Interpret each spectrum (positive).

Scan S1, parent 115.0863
56.0498 Th, 4 <C3H6N+ (C2H5NO lost)>
56.9650 Th, 1
57.0338 Th, 1 <C3H5O+ (C2H6N2 lost)>
58.0654 Th, 21 <C3H8N+ (C2H3NO lost)>
60.0446 Th, 1 <C2H6NO+ (C3H5N lost)>
69.0699 Th, 1
70.0653 Th, 1 <C4H8N+ (CH3NO lost)>
72.0443 Th, 1
72.9371 Th, 1
74.0599 Th, 2 <C3H8NO+ (C2H3N lost)>
76.0262 Th, 1
82.0262 Th, 1
84.0150 Th, 1
87.0552 Th, 7 <C3H7N2O+ (C2H4 lost)>
87.0916 Th, 14 <C4H11N2+ (CO lost)>
115.0865 Th, 100 <precursor>
Which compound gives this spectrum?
Ion C5H11N2O+, likely [M+H]+ of C5H10N2O; structure open. Retention time: 1.3 min.
Candidates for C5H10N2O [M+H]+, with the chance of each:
- 0.39 1,3-Dimethyl-2-imidazolidinone, CN1CCN(C)C1=O
- 0.04 1-methylpiperazin-2-one, CN1CCNCC1=O
- 0.57 not listed

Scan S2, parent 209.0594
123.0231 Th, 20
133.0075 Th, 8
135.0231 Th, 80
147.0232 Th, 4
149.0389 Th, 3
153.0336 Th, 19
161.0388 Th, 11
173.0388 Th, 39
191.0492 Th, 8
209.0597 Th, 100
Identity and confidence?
Formula only (level 4): ion C14H9O2+; adduct uncertain. Retention time: 1.3 min.

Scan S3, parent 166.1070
57.0338 Th, 39 <C3H5O+>
74.0237 Th, 3
75.0441 Th, 45 <C3H7O2+ (C3H9NO2 lost)>
84.9598 Th, 7
87.0440 Th, 12 <C4H7O2+ (C2H9NO2 lost)>
93.0546 Th, 11 <C3H9O3+ (C3H7NO lost)>
95.0490 Th, 9 <C6H7O+ (H9NO3 lost)>
101.0598 Th, 7 <C5H9O2+ (CH7NO2 lost)>
119.0491 Th, 15
119.0705 Th, 6 <C5H11O3+ (CH5NO lost)>
120.0528 Th, 2
120.0809 Th, 9
121.0647 Th, 2
123.0441 Th, 37
124.0480 Th, 8
125.9536 Th, 5
131.0015 Th, 9
131.0702 Th, 31 <C6H11O3+ (H2O + NH3 lost)>
138.0552 Th, 3
142.9669 Th, 7
146.9739 Th, 5
147.0439 Th, 9
147.9760 Th, 3
149.0122 Th, 13
149.0809 Th, 100 <C6H13O4+ (NH3 lost)>
166.1081 Th, 2 <precursor>
Best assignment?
Ion C6H16NO4+, likely [M+NH4]+ of C6H12O4; structure open. Retention time: 1.4 min.

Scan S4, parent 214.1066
88.0755 Th, 2
112.9907 Th, 2
113.9634 Th, 2
122.0965 Th, 2
131.0016 Th, 5
131.9297 Th, 16
140.0415 Th, 2
141.0003 Th, 12
149.0120 Th, 10
149.9401 Th, 25
150.0910 Th, 2
152.1074 Th, 11 <C9H14NO+ (CH2O3 lost)>
158.0272 Th, 4
168.0541 Th, 5
168.1018 Th, 100 <C9H14NO2+ (CH2O2 lost)>
170.1175 Th, 14 <C9H16NO2+ (CO2 lost)>
173.0557 Th, 8
177.0593 Th, 2
196.0964 Th, 10 <C10H14NO3+ (H2O lost)>
214.1074 Th, 31 <precursor>
Which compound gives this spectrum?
Ion C10H16NO4+, likely [M+H]+ of C10H15NO4; structure open. Retention time: 1.4 min.
Candidates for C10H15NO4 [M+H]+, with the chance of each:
- 0.37 kainic acid, C=C(C)C1CNC(C(=O)O)C1CC(=O)O
- 0.12 CC1(C)OC(=O)CC2C(C(=O)O)NCC21
- 0.51 not listed

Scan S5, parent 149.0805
57.0338 Th, 100 <C3H5O+ (C3H8O3 lost)>
59.0494 Th, 10 <C3H7O+ (C3H6O3 lost)>
73.0284 Th, 3 <C3H5O2+ (C3H8O2 lost)>
75.0440 Th, 66 <C3H7O2+ (C3H6O2 lost)>
83.0490 Th, 5 <C5H7O+ (CH6O3 lost)>
87.0440 Th, 35 <C4H7O2+ (C2H6O2 lost)>
89.9399 Th, 3
93.0545 Th, 3 <C3H9O3+ (C3H4O lost)>
101.0597 Th, 8 <C5H9O2+ (CH4O2 lost)>
112.0281 Th, 4
112.9909 Th, 3
131.0017 Th, 3
131.0702 Th, 20 <C6H11O3+ (H2O lost)>
149.0809 Th, 16 <precursor>
What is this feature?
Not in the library, but it fragments like Ethylene glycol diglycidyl ether (C(COCC1CO1)OCC1CO1) offset by -26.0157 = -C2H2. (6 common, 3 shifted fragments) Ion C6H13O4+, neutral C6H12O4. Probably C2H2 fewer; the site is not known. Treat the relationship as a lead only. May be an in-source fragment of S3. Retention time: 1.4 min.

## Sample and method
Source: Felis chaus
Acquired on: Q Exactive
Method: LC-MS/MS, Q Exactive, DDA
Extract: 50% methanol
Material: feces
Study: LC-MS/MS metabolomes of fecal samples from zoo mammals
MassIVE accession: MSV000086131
